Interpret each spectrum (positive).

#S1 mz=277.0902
115.0376: 104 = C3H8NaO3+
128.0720: 28
185.0430: 223 = C6H10NaO5+ (C3H8O3 lost)
198.1112: 35
214.1066: 36
216.1210: 86
242.1026: 43
244.1191: 24
262.1292: 40
277.0893: 1000 = C9H18NaO8+ precursor
Annotation: Ion C9H18NaO8+, likely [M+Na]+ of C9H18O8; structure open. Estimated probability 0.97. It comes off at 0.3 min.
Chance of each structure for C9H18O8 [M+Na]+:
OCC(O)COC1OC(CO)C(O)C(O)C1O 0.35
2-(alpha-galactosyl)glycerol, OCC(CO)OC1OC(CO)C(O)C(O)C1O 0.20
OCC(CO)OC1(O)COC(CO)C(O)C1O 0.03
none of these 0.42

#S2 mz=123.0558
78.0349: 278 = C5H4N+ (CH3NO lost)
79.0417: 54
80.0504: 1000 = C5H6N+ (HNCO lost)
81.0536: 92
95.0607: 33
96.0452: 406 = C5H6NO+ (HCN lost)
97.0488: 43
106.0184: 35
123.0558: 917 = C6H7N2O+ precursor
Annotation: Best structure, with high confidence: Nicotinamide, NC(=O)c1cccnc1 (C6H6N2O, [M+H]+). Estimated probability 0.90. It comes off at 0.3 min.
Chance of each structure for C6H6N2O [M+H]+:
Nicotinamide, NC(=O)c1cccnc1 0.90
none of these 0.10

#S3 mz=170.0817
94.0627: 17
95.0509: 14
105.0465: 31
106.0648: 41 = C7H8N+ (CH2O2 + H2O lost)
123.0668: 28
124.0762: 106 = C7H10NO+ (CH2O2 lost)
134.0603: 1000 = C8H8NO+ (2 H2O lost)
135.0639: 62
152.0707: 226 = C8H10NO2+ (H2O lost)
153.0733: 15
Annotation: [M+H]+ of pyridoxine (C8H11NO3); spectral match. c1(C)ncc(CO)c(CO)c1O. It comes off at 0.4 min.

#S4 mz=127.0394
81.0347: 23 = C5H5O+ (CH2O2 lost)
109.0287: 130 = C6H5O2+ (H2O lost)
127.0391: 1000 = C6H7O3+ precursor
Annotation: Ion formula C6H7O3+; adduct and structure open. Estimated probability 1.00. It comes off at 0.8 min.

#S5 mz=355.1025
117.0334: 30
135.0436: 144 = C8H7O2+
136.0491: 24
145.0297: 105 = C9H5O2+
149.0121: 25
162.9989: 26
163.0398: 1000 = C9H7O3+
164.0432: 78
223.0493: 29
Annotation: Tentative composition C16H19O9+. This ion alone may not settle the call. Estimated probability 0.81. It comes off at 1.9 min.

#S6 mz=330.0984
105.0325: 68
117.0340: 161 = C8H5O+
134.0379: 36
145.0291: 747 = C9H5O2+
146.0318: 66
149.0240: 20
149.0602: 432 = C9H9O2+
150.0623: 30
177.0556: 1000 = C10H9O3+
178.0587: 118
Annotation: Ion formula C17H16NO6+; adduct and structure open. Estimated probability 1.00. It comes off at 4.5 min.

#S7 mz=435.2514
95.0868: 150 = C7H11+
98.9852: 449 = H4O4P+
109.1019: 161 = C8H13+
133.1008: 102 = C10H13+
155.0112: 672 = C3H8O5P+
173.0207: 189 = C3H10O6P+
245.2269: 105 = C18H29+
263.2373: 298 = C18H31O+
337.2748: 1000 = C21H37O3+ (H3PO4 lost)
338.2760: 241
Annotation: Ion C21H40O7P+, likely [M+H]+ of C21H39O7P; structure open. Estimated probability 0.91. It comes off at 7.2 min.

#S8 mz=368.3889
88.0752: 18 = C4H10NO+
144.1385: 293 = C8H18NO+
145.1439: 22
203.0536: 20
204.0511: 14
366.1085: 18
368.3889: 1000 = C24H50NO+ precursor
Annotation: Ion C24H50NO+, likely [M+H]+ of C24H49NO; structure open. Estimated probability 0.97. It comes off at 10.3 min.
Chance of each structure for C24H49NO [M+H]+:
N-hexadecyloctanamide, CCCCCCCCCCCCCCCCNC(=O)CCCCCCC 0.45
none of these 0.55

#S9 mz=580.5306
264.2691: 585 = C18H34N+
265.2552: 215
282.2799: 1000 = C18H36NO+
283.2832: 257
300.2903: 696 = C18H38NO2+
301.2923: 194
318.2999: 336 = C18H40NO3+
544.5099: 203 = C36H66NO2+ (2 H2O lost)
562.5190: 873 = C36H68NO3+ (H2O lost)
563.5215: 423
Annotation: Ion C36H70NO4+, likely [M+H]+ of C36H69NO4; structure open. Estimated probability 0.98. It comes off at 10.6 min.

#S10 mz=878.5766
188.0912: 83
220.0380: 60 = C7H11NO5P+
268.0573: 29
575.5037: 1000 = C37H67O4+
576.5071: 421
577.5101: 90
794.5342: 62 = C44H77NO9P+ (CH8O4 lost)
874.6055: 121
875.1068: 53
878.5710: 41 = C45H85NO13P+ precursor
Annotation: Ion formula C45H85NO13P+; adduct and structure open. Estimated probability 1.00. It comes off at 10.8 min.

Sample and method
Source given for the study: food metagenome
Mass spectrometer: maXis
This injection: extract: ethanol-water (19:1); method: C18 reverse phase UHPLC, ESI positive, Bruker maXis impact HD; setting: solid material, frozen; food category: food_source_complex; material: Granola_bar_NFS
Project: GFOP - Food - Beverage - Data set 1
Keywords: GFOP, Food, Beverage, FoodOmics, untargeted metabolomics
